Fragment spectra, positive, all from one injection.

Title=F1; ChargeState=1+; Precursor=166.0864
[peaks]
- pk 50.019 12
- pk 51.027 24
- pk 53.042 7
- pk 65.041 13
- pk 77.040 69 = C6H5+
- pk 78.048 4
- pk 79.056 46
- pk 80.051 3
- pk 91.055 63 = C7H7+
- pk 93.071 28 = C7H9+
- pk 94.066 2
- pk 102.047 19 = C8H6+•
- pk 103.054 100 = C8H7+
- pk 104.050 3
- pk 105.068 2
- pk 107.050 9 = C7H7O+
- pk 117.058 2
- pk 118.066 19 = C8H8N+
- pk 119.074 8
- pk 120.081 55 = C8H10N+
- pk 120.892 2
- pk 131.049 5
END
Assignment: Level 3: C9H11NO2 | [M+H]+ | Phenylalanine or isomer | NC(Cc1ccccc1)C(=O)O. Class: Carboxylic acids and derivatives. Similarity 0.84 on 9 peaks. Eluted at 116 s.

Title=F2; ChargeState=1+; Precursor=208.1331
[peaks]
- pk 50.018 3
- pk 51.026 15
- pk 53.042 3
- pk 65.040 5
- pk 77.040 97 = C6H5+
- pk 78.046 1
- pk 91.055 49 = C7H7+
- pk 93.070 29 = C7H9+
- pk 94.041 2
- pk 102.046 4
- pk 103.055 54 = C8H7+
- pk 107.049 2
- pk 119.053 1
- pk 121.065 100 = C8H9O+
- pk 127.053 2
- pk 145.065 2
- pk 146.060 1
- pk 150.091 2
- pk 162.090 2
- pk 208.132 3 = C12H18NO2+ precursor
END
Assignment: The ion is C12H18NO2+. Confidence 1.00. Eluted at 116 s.

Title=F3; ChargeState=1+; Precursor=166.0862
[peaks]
- pk 50.019 12
- pk 51.026 23
- pk 53.043 8
- pk 65.041 13
- pk 77.040 70 = C6H5+
- pk 78.048 4
- pk 79.055 57 = C6H7+
- pk 80.051 4
- pk 91.055 67 = C7H7+
- pk 93.070 27 = C7H9+
- pk 102.047 20 = C8H6+•
- pk 103.054 100 = C8H7+
- pk 104.050 3
- pk 107.050 9
- pk 117.056 2
- pk 118.066 22 = C8H8N+
- pk 119.073 10 = C8H9N+•
- pk 120.081 54 = C8H10N+
- pk 120.890 3
- pk 121.064 2
- pk 131.050 5
- pk 166.086 2 = C9H12NO2+ precursor
END
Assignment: [M+H]+ of C9H11NO2. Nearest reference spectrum Phenylalanine, NC(Cc1ccccc1)C(=O)O; the fit is partial, so an isomer is as likely. Belongs to Organic acids and derivatives > Carboxylic acids and derivatives. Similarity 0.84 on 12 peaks. Eluted at 117 s.

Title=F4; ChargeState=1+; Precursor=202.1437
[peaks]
- pk 55.057 9
- pk 69.072 10
- pk 70.067 83
- pk 71.074 3
- pk 82.066 8 = C5H8N+
- pk 84.082 9 = C5H10N+
- pk 85.090 19
- pk 86.061 3
- pk 86.098 8 = C5H12N+
- pk 87.069 5
- pk 88.077 15
- pk 96.080 6 = C6H10N+
- pk 98.098 3
- pk 100.075 6 = C5H10NO+
- pk 108.080 4 = C7H10N+
- pk 109.089 3
- pk 121.100 4
- pk 128.143 3
- pk 136.113 12 = C9H14N+
- pk 138.128 18 = C9H16N+
- pk 156.138 100 = C9H18NO+
- pk 202.141 7
END
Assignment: C10H20NO3+; most likely C10H19NO3 as [M+H]+. No structure assigned. Class: Carboxylic acids and derivatives. Confidence 0.95. Eluted at 117 s.
Candidates for C10H19NO3 [M+H]+, with the chance of each: CC(=O)C(C)NC(CC(C)C)C(=O)O (in silico) 8% | CCC(C)C(NC(C)C(C)=O)C(=O)O (in silico) 7% | other 85%

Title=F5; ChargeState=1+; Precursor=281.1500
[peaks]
- pk 53.040 2
- pk 55.057 34
- pk 56.052 2
- pk 57.060 5
- pk 60.084 2
- pk 72.083 100
- pk 77.040 2 = C6H5+ phenyl
- pk 91.054 12 = C7H7+ benzyl/tropylium
- pk 95.049 3 = C6H7O+ (piece *c1ccc(O)cc1)
- pk 107.047 4
- pk 116.050 2
- pk 119.049 14 = C8H7O+
- pk 123.044 11 = C7H7O2+
- pk 134.059 9
- pk 136.076 39 = C8H10NO+ tyrosine immonium
- pk 147.044 8 = C9H7O2+
- pk 165.054 27 = C9H9O3+ (piece *C(Cc1ccc(O)cc1)C(=O)O)
- pk 176.070 2
- pk 182.081 17 = C9H12NO3+ (piece *NC(Cc1ccc(O)cc1)C(=O)O)
- pk 195.110 3
- pk 235.141 12
- pk 281.150 28 = C14H21N2O4+ precursor
END
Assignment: Neutral formula C14H20N2O4 ([M+H]+); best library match Val-Tyr, SMILES CC(C)C(N)C(=O)NC(Cc1ccc(O)cc1)C(=O)O. No standard was run, so an isomer is possible. Class: Organic acids and derivatives / Carboxylic acids and derivatives. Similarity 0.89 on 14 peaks. Eluted at 117 s.

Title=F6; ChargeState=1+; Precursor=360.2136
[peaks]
- pk 55.056 4
- pk 55.062 1
- pk 57.063 3
- pk 69.072 8
- pk 72.082 40 = C4H10N+
- pk 84.045 9 = C4H6NO+
- pk 86.098 94 = C5H12N+
- pk 102.054 3
- pk 103.050 4 = C3H7N2O2+
- pk 120.080 11
- pk 126.088 3
- pk 130.049 10
- pk 131.053 5
- pk 148.061 25 = C5H10NO4+
- pk 156.134 7
- pk 160.090 2
- pk 166.085 5
- pk 166.097 2
- pk 185.164 100 = C10H21N2O+
- pk 213.155 35
- pk 247.125 44
- pk 360.209 5
END
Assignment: C16H30N3O6+; most likely C16H29N3O6 as [M+H]+. No structure assigned. Class: Polypeptides. Confidence 0.97. Eluted at 118 s.
Candidates for C16H29N3O6 [M+H]+, with the chance of each: Ile-Val-Glu, CCC(C)C(N)C(=O)NC(C(=O)NC(CCC(=O)O)C(=O)O)C(C)C 48% | Leu-Val-Glu, CC(C)CC(N)C(=O)NC(C(=O)NC(CCC(=O)O)C(=O)O)C(C)C 6% | Val-Ile-Glu, CCC(C)C(NC(=O)C(N)C(C)C)C(=O)NC(CCC(=O)O)C(=O)O 4% | other 42%

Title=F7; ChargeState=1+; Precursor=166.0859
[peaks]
- pk 50.019 10
- pk 51.027 21
- pk 53.042 7
- pk 65.041 12
- pk 77.040 80
- pk 78.048 3
- pk 79.056 46
- pk 80.052 4
- pk 91.055 78 = C7H7+ benzyl/tropylium
- pk 93.070 23 = C7H9+ (piece *Cc1ccccc1)
- pk 102.047 17 = C8H6+•
- pk 103.055 100 = C8H7+
- pk 104.051 2
- pk 105.067 2
- pk 107.050 8
- pk 117.058 2
- pk 118.066 18 = C8H8N+
- pk 119.073 9
- pk 120.081 50 = C8H10N+ phenylalanine immonium
- pk 120.891 3
- pk 131.050 5
- pk 166.086 2 = C9H12NO2+ precursor
END
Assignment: [M+H]+, C9H11NO2, NC(Cc1ccccc1)C(=O)O, Phenylalanine [level 2]. (Carboxylic acids and derivatives). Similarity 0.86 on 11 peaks. Eluted at 118 s.

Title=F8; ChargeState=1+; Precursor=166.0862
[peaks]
- pk 50.019 12
- pk 51.027 26
- pk 53.042 8
- pk 65.041 15
- pk 77.040 85
- pk 78.048 4
- pk 79.056 54
- pk 80.052 4
- pk 91.055 82 = C7H7+ benzyl/tropylium
- pk 93.071 29 = C7H9+ (piece *Cc1ccccc1)
- pk 102.048 18 = C8H6+•
- pk 103.055 100 = C8H7+
- pk 104.051 3
- pk 105.066 3
- pk 107.050 9 = C7H7O+
- pk 117.058 2
- pk 118.066 19 = C8H8N+
- pk 119.074 10
- pk 120.081 77 = C8H10N+ phenylalanine immonium
- pk 120.891 3
- pk 131.049 6
- pk 166.086 3 = C9H12NO2+ precursor
END
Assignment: Level 2: Phenylalanine | C9H11NO2 | [M+H]+ | NC(Cc1ccccc1)C(=O)O No standard was run, so an isomer is possible. Belongs to Carboxylic acids and derivatives. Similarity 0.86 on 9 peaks. Eluted at 119 s.

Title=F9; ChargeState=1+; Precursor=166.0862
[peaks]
- pk 50.019 12
- pk 51.027 24
- pk 53.042 7
- pk 65.041 13
- pk 77.040 74 = C6H5+ phenyl
- pk 78.047 3
- pk 79.056 45
- pk 80.051 4
- pk 91.055 69 = C7H7+ benzyl/tropylium
- pk 93.070 26 = C7H9+ (piece *Cc1ccccc1)
- pk 102.047 17 = C8H6+•
- pk 103.054 100 = C8H7+
- pk 104.050 2
- pk 105.067 2
- pk 107.050 9 = C7H7O+
- pk 117.058 2
- pk 118.066 17 = C8H8N+
- pk 119.073 8
- pk 120.081 59 = C8H10N+ phenylalanine immonium
- pk 120.892 2
- pk 131.049 5
- pk 166.086 2 = C9H12NO2+ precursor
END
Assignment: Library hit: Phenylalanine; C9H11NO2; [M+H]+; NC(Cc1ccccc1)C(=O)O. (Carboxylic acids and derivatives). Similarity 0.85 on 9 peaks. Eluted at 120 s.

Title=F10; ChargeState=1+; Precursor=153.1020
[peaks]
- pk 54.038 1
- pk 67.044 2
- pk 68.051 5
- pk 70.067 1
- pk 77.038 1
- pk 80.050 1 = C5H6N+
- pk 82.066 1 = C5H8N+
- pk 84.045 1
- pk 91.056 1
- pk 93.058 1
- pk 94.066 3 = C6H8N+
- pk 97.077 3
- pk 107.060 3 = C6H7N2+
- pk 108.067 3
- pk 110.096 4 = C7H12N+
- pk 111.056 1
- pk 121.076 12 = C7H9N2+
- pk 125.073 1
- pk 133.075 1
- pk 135.091 100 = C8H11N2+
- pk 136.099 29 = C8H12N2+•
- pk 153.102 10 = C8H13N2O+ precursor
END
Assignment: Level 3: related to the [M+H]+ ion of 3-Amino-4-methylbenzamide, Cc1ccc(C(N)=O)cc1N, with +H2 (+2.0157 Da). Formula C8H12N2O, [M+H]+. Reads as two more hydrogens (a reduced form). The formula is firmer than the structure. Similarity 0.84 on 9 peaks. Eluted at 126 s.

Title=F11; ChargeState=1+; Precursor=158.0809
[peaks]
- pk 55.019 1
- pk 56.053 39
- pk 68.051 1
- pk 69.034 2
- pk 70.066 7 = C4H8N+
- pk 84.045 100 = C4H6NO+
- pk 84.082 1
- pk 98.060 2
- pk 112.076 54 = C6H10NO+
- pk 113.024 2
- pk 130.051 4 = C5H8NO3+
- pk 130.086 4 = C6H12NO2+
- pk 158.082 40 = C7H12NO3+ precursor
END
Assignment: The ion is C7H12NO3+. Confidence 1.00. Eluted at 126 s.
Candidates for C7H11NO3 [M+H]+, with the chance of each: 1-ethyl-5-oxopyrrolidine-2-carboxylic acid, CCN1C(=O)CCC1C(=O)O 13% | other 87%

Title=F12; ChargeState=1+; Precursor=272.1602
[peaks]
- pk 55.059 12
- pk 56.052 3
- pk 70.066 94 = C4H8N+
- pk 72.083 86
- pk 84.044 7 = C4H6NO+
- pk 86.096 3
- pk 96.081 2
- pk 104.068 3
- pk 116.070 100 = C5H10NO2+
- pk 120.077 3
- pk 121.061 3
- pk 127.084 6
- pk 129.102 89 = C6H13N2O+
- pk 140.037 3
- pk 151.083 4
- pk 155.117 6
- pk 157.083 3
- pk 159.077 5 = C6H11N2O3+
- pk 167.001 3
- pk 184.103 5
- pk 194.095 2
- pk 201.137 3
END
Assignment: C12H22N3O4+; most likely C12H21N3O4 as [M+H]+. No structure assigned. Confidence 0.97. Eluted at 126 s.
Candidates for C12H21N3O4 [M+H]+, with the chance of each: Val-Gly-Pro, CC(C)C(N)C(=O)NCC(=O)N1CCCC1C(=O)O 8% | Gly-Val-Pro, CC(C)C(NC(=O)CN)C(=O)N1CCCC1C(=O)O 8% | other 84%

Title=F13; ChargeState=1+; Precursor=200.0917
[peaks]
- pk 53.042 9
- pk 54.037 7
- pk 56.053 21
- pk 67.056 4
- pk 68.052 30
- pk 70.067 15
- pk 71.051 9
- pk 82.067 5
- pk 83.038 5
- pk 84.046 66
- pk 93.058 5
- pk 94.066 4
- pk 98.097 7 = C6H12N+
- pk 108.081 24 = C7H10N+
- pk 109.065 4
- pk 110.060 6 = C6H8NO+
- pk 126.091 100 = C7H12NO+
- pk 130.050 11 = C5H8NO3+
- pk 136.075 10 = C8H10NO+
- pk 154.086 81 = C8H12NO2+
- pk 182.081 6 = C9H12NO3+
- pk 200.091 16 = C9H14NO4+ precursor
END
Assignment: The ion is C9H14NO4+. Class: Carboxylic acids and derivatives. Confidence 0.99. Eluted at 129 s.

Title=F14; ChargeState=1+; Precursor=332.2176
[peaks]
- pk 55.057 9
- pk 56.052 2
- pk 57.057 1
- pk 69.071 8 = C5H9+
- pk 72.082 57 = C4H10N+
- pk 74.060 2
- pk 86.097 100 = C5H12N+
- pk 120.066 4
- pk 130.050 1
- pk 154.084 2
- pk 155.095 1
- pk 157.172 2
- pk 169.085 2
- pk 185.163 89
- pk 201.096 2
- pk 201.124 4
- pk 213.159 25 = C11H21N2O2+
- pk 215.138 8 = C10H19N2O3+
- pk 219.133 3
- pk 233.150 12 = C10H21N2O4+
- pk 314.208 7 = C15H28N3O4+
- pk 332.217 2 = C15H30N3O5+ precursor
END
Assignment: C15H30N3O5+; most likely C15H29N3O5 as [M+H]+. No structure assigned. Confidence 0.97. Eluted at 129 s.
Candidates for C15H29N3O5 [M+H]+, with the chance of each: Leu-Val-Thr, CC(C)CC(N)C(=O)NC(C(=O)NC(C(=O)O)C(C)O)C(C)C 9% | Ile-Val-Thr, CCC(C)C(N)C(=O)NC(C(=O)NC(C(=O)O)C(C)O)C(C)C 3% | other 88%

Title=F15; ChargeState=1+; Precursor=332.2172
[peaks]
- pk 55.057 6
- pk 56.051 2
- pk 57.058 2
- pk 69.071 10 = C5H9+
- pk 72.083 46
- pk 74.062 2
- pk 84.043 2
- pk 86.097 100 = C5H12N+
- pk 102.054 1
- pk 120.064 4
- pk 130.050 2
- pk 157.168 2
- pk 185.164 73 = C10H21N2O+
- pk 201.123 8 = C9H17N2O3+
- pk 213.159 23 = C11H21N2O2+
- pk 215.141 2
- pk 219.134 13 = C9H19N2O4+
- pk 233.149 2
- pk 243.126 2
- pk 314.110 1
- pk 314.208 5 = C15H28N3O4+
END
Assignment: C15H30N3O5+; most likely C15H29N3O5 as [M+H]+. No structure assigned. Confidence 0.98. Eluted at 131 s.
Candidates for C15H29N3O5 [M+H]+, with the chance of each: Leu-Val-Thr, CC(C)CC(N)C(=O)NC(C(=O)NC(C(=O)O)C(C)O)C(C)C 9% | Ile-Val-Thr, CCC(C)C(N)C(=O)NC(C(=O)NC(C(=O)O)C(C)O)C(C)C 3% | other 88%

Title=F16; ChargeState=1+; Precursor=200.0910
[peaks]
- pk 53.041 6
- pk 54.036 5
- pk 55.044 3
- pk 56.052 15
- pk 68.051 22
- pk 70.067 11
- pk 71.052 4
- pk 82.067 4
- pk 83.037 5
- pk 84.045 54 = C4H6NO+
- pk 93.058 3
- pk 94.064 3 = C6H8N+
- pk 98.060 4
- pk 98.097 5
- pk 108.082 18 = C7H10N+
- pk 110.059 4
- pk 126.091 100 = C7H12NO+
- pk 130.050 7
- pk 136.076 6
- pk 154.086 93 = C8H12NO2+
- pk 182.080 3
- pk 200.089 11
END
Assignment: Level 3: related to the [M+H]+ ion of 2,6-Piperidinedicarboxylic acid, O=C(O)C1CCCC(C(=O)O)N1, with +C2H2 (+26.0157 Da). That gives C9H13NO4 ([M+H]+). The scaffold is a hypothesis. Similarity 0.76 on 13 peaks. Eluted at 132 s.

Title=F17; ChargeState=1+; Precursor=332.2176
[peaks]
- pk 55.057 7
- pk 56.055 1
- pk 69.072 9
- pk 72.081 51 = C4H10N+
- pk 74.062 3
- pk 86.097 100 = C5H12N+
- pk 102.054 1
- pk 120.067 3
- pk 130.044 3
- pk 155.086 1
- pk 171.144 2
- pk 185.164 91 = C10H21N2O+
- pk 191.081 2
- pk 201.119 11
- pk 213.159 27 = C11H21N2O2+
- pk 219.134 15 = C9H19N2O4+
- pk 240.101 1
- pk 242.124 1
- pk 243.134 3
- pk 270.140 1
- pk 314.204 8
- pk 332.223 3 = C15H30N3O5+ precursor
END
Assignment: C15H30N3O5+; most likely C15H29N3O5 as [M+H]+. No structure assigned. Confidence 0.97. Eluted at 132 s.
Candidates for C15H29N3O5 [M+H]+, with the chance of each: Leu-Val-Thr, CC(C)CC(N)C(=O)NC(C(=O)NC(C(=O)O)C(C)O)C(C)C 9% | Ile-Val-Thr, CCC(C)C(N)C(=O)NC(C(=O)NC(C(=O)O)C(C)O)C(C)C 3% | other 88%

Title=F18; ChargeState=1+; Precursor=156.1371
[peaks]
- pk 53.039 2
- pk 55.055 8 = C4H7+
- pk 56.970 10
- pk 68.050 3
- pk 70.066 100 = C4H8N+
- pk 71.072 3
- pk 72.081 26 = C4H10N+
- pk 80.051 18
- pk 81.054 9
- pk 82.063 7
- pk 84.078 2
- pk 86.095 10
- pk 93.043 3
- pk 94.068 10
- pk 96.085 10
- pk 98.094 13
- pk 100.076 12 = C5H10NO+
- pk 156.137 44 = C9H18NO+ precursor
END
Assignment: The ion is C9H18NO+. May be an in-source fragment. Confidence 0.92. Eluted at 133 s.

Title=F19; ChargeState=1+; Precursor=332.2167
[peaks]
- pk 55.057 8
- pk 57.060 4
- pk 69.072 14
- pk 72.082 51 = C4H10N+
- pk 84.049 3
- pk 86.097 100 = C5H12N+
- pk 120.067 3
- pk 121.990 3
- pk 130.997 3
- pk 171.152 4
- pk 175.085 6
- pk 185.164 75 = C10H21N2O+
- pk 199.154 5
- pk 200.089 4
- pk 201.097 4
- pk 201.117 11
- pk 213.160 25 = C11H21N2O2+
- pk 215.145 5
- pk 219.133 12
- pk 227.107 3
- pk 238.052 7
- pk 314.200 3
END
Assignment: C15H30N3O5+; most likely C15H29N3O5 as [M+H]+. No structure assigned. Confidence 0.94. Eluted at 133 s.
Candidates for C15H29N3O5 [M+H]+, with the chance of each: Leu-Val-Thr, CC(C)CC(N)C(=O)NC(C(=O)NC(C(=O)O)C(C)O)C(C)C 8% | Ile-Val-Thr, CCC(C)C(N)C(=O)NC(C(=O)NC(C(=O)O)C(C)O)C(C)C 3% | other 89%

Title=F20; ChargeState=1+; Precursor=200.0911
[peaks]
- pk 53.042 8
- pk 54.037 5
- pk 56.052 16
- pk 67.056 3
- pk 68.052 23
- pk 70.067 11
- pk 71.051 5
- pk 82.066 5 = C5H8N+
- pk 83.037 4
- pk 84.046 58 = C4H6NO+
- pk 93.058 3
- pk 94.067 4
- pk 98.059 3
- pk 98.098 5
- pk 108.081 20 = C7H10N+
- pk 110.060 3
- pk 126.091 100 = C7H12NO+
- pk 130.050 9
- pk 136.075 8
- pk 154.086 96 = C8H12NO2+
- pk 182.081 4
- pk 200.092 11 = C9H14NO4+ precursor
END
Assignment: Level 3: related to the [M+H]+ ion of 2,6-Piperidinedicarboxylic acid, O=C(O)C1CCCC(C(=O)O)N1, with +C2H2 (+26.0157 Da). So [M+H]+ of C9H13NO4. The formula is firmer than the structure. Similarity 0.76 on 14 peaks. Eluted at 134 s.

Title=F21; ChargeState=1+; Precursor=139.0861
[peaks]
- pk 52.022 4
- pk 53.043 17
- pk 56.052 5
- pk 56.969 4
- pk 66.036 35
- pk 67.049 6
- pk 68.053 8
- pk 78.035 4
- pk 80.051 19
- pk 81.050 7
- pk 81.057 9
- pk 82.057 6
- pk 93.046 22 = C5H5N2+
- pk 94.055 4
- pk 94.066 9 = C6H8N+
- pk 95.062 20 = C5H7N2+
- pk 96.067 13
- pk 107.061 31 = C6H7N2+
- pk 108.069 45 = C6H8N2+•
- pk 109.074 53
- pk 121.077 100 = C7H9N2+
- pk 139.085 23 = C7H11N2O+ precursor
END
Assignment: C7H11N2O+; most likely C7H10N2O as [M+H]+. No structure assigned. Confidence 0.95. Eluted at 137 s.
Candidates for C7H10N2O [M+H]+, with the chance of each: 2-(3-methylpyrazin-2-yl)ethanol, Cc1nccnc1CCO 14% | other 86%

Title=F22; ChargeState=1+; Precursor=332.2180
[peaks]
- pk 69.072 8
- pk 72.084 1
- pk 86.097 100 = C5H12N+
- pk 121.062 1
- pk 131.076 1
- pk 168.002 1
- pk 199.179 54
- pk 201.123 5 = C9H17N2O3+
- pk 219.134 9 = C9H19N2O4+
- pk 227.177 16 = C12H23N2O2+
- pk 314.209 2
- pk 332.215 1 = C15H30N3O5+ precursor
END
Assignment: C15H30N3O5+; most likely C15H29N3O5 as [M+H]+. No structure assigned. Class: Polypeptides. Confidence 0.99. Eluted at 142 s.

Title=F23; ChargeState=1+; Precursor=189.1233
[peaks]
- pk 69.070 1
- pk 86.097 100 = C5H12N+
- pk 132.101 31
- pk 143.117 16
END
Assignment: C8H17N2O3+; most likely C8H16N2O3 as [M+H]+. No structure assigned. Class: Carboxylic acids and derivatives. Confidence 0.98. Eluted at 147 s.
Candidates for C8H16N2O3 [M+H]+, with the chance of each: Gly-Ile, CCC(C)C(NC(=O)CN)C(=O)O 16% | Gly-Leu, CC(C)CC(NC(=O)CN)C(=O)O 12% | other 72%

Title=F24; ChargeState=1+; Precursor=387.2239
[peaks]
- pk 69.069 3
- pk 70.067 17
- pk 74.061 3
- pk 84.046 2
- pk 86.096 22 = C5H12N+
- pk 113.073 3
- pk 116.071 56 = C5H10NO2+
- pk 127.089 6
- pk 141.062 2
- pk 142.121 11
- pk 152.107 4
- pk 173.092 100 = C7H13N2O3+
- pk 187.144 13 = C9H19N2O2+
- pk 193.098 5 = C10H13N2O2+
- pk 215.140 10 = C10H19N2O3+
- pk 225.157 6 = C7H21N4O4+
- pk 226.159 6 = C16H20N+
- pk 226.174 3
- pk 254.149 17 = C12H20N3O3+
- pk 274.140 22 = C11H20N3O5+
- pk 369.211 3
- pk 387.219 11
END
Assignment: C17H31N4O6+; most likely C17H30N4O6 as [M+H]+. No structure assigned. Class: Polypeptides. Confidence 0.98. Eluted at 157 s.

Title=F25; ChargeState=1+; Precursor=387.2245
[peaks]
- pk 70.067 16
- pk 74.061 5 = C3H8NO+
- pk 86.098 30
- pk 116.070 55 = C5H10NO2+
- pk 127.090 5
- pk 142.121 10
- pk 144.098 5
- pk 152.107 4 = C9H14NO+
- pk 159.072 5
- pk 169.131 5
- pk 173.092 100 = C7H13N2O3+
- pk 187.143 16 = C9H19N2O2+
- pk 197.126 10 = C5H17N4O4+
- pk 215.136 17
- pk 225.163 5
- pk 226.161 8 = C16H20N+
- pk 240.088 5 = C11H14NO5+
- pk 244.172 7
- pk 254.150 18 = C12H20N3O3+
- pk 274.137 13
- pk 369.217 7
- pk 387.225 18 = C17H31N4O6+ precursor
END
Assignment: C17H31N4O6+; most likely C17H30N4O6 as [M+H]+. No structure assigned. Class: Polypeptides. Confidence 0.97. Eluted at 159 s.

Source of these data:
Source given for the study: vinegar
Mass spectrometer: Agilent 5977B,  TripleTOF5600
This injection: material: commercial vinegar
Title: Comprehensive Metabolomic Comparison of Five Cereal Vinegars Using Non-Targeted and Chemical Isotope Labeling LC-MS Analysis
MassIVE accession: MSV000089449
